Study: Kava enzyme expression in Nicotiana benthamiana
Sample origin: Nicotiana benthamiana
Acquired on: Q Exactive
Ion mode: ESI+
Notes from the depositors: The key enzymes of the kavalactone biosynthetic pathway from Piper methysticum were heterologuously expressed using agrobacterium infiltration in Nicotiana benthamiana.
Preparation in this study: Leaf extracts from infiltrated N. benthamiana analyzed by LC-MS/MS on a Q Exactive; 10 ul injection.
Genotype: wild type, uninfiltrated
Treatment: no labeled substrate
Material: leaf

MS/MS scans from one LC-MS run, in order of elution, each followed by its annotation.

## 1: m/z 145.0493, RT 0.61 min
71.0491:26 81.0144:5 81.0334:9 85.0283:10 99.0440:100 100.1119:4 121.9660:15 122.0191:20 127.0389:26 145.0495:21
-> Ion formula C6H9O4+; adduct and structure open. Estimated probability 1.00.
Peak formulas, by exact mass: 145.0495 = precursor | 127.0389 = C6H7O3+ | 99.0440 = C5H7O2+ | 85.0283 = C4H5O2+ | 81.0334 = C5H5O+ | 71.0491 = C4H7O+

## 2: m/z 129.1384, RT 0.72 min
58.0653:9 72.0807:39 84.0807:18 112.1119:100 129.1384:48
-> Ion formula C7H17N2+; adduct and structure open. Class: Organonitrogen compounds. Estimated probability 1.00.
Peak formulas, by exact mass: 129.1384 = precursor | 112.1119 = C7H14N+ | 84.0807 = C5H10N+ | 72.0807 = C4H10N+ | 58.0653 = C3H8N+

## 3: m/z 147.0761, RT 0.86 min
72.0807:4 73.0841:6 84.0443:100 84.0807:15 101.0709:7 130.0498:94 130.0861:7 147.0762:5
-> [M+H]+, C5H10N2O3, O=C(O)C(N)CCC(=N)O, Glutamine [level 2]. (Carboxylic acids and derivatives).
Peak formulas, by exact mass: 147.0762 = precursor | 130.0498 = C5H8NO3+ | 101.0709 = C4H9N2O+ | 84.0443 = C4H6NO+

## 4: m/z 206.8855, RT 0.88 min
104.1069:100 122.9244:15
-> No confident match or formula.

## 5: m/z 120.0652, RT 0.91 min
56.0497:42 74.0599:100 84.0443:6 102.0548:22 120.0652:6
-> Likely formula C4H9NO3 ([M+H]+, ion C4H10NO3+). Class: Carboxylic acids and derivatives. Estimated probability 1.00.
Peak formulas, by exact mass: 120.0652 = precursor | 102.0548 = C4H8NO2+ | 84.0443 = C4H6NO+ | 74.0599 = C3H8NO+ | 56.0497 = C3H6N+
Ranked candidates for C4H9NO3 [M+H]+: threonine, CC(O)C(N)C(=O)O: 16% | something else: 84%
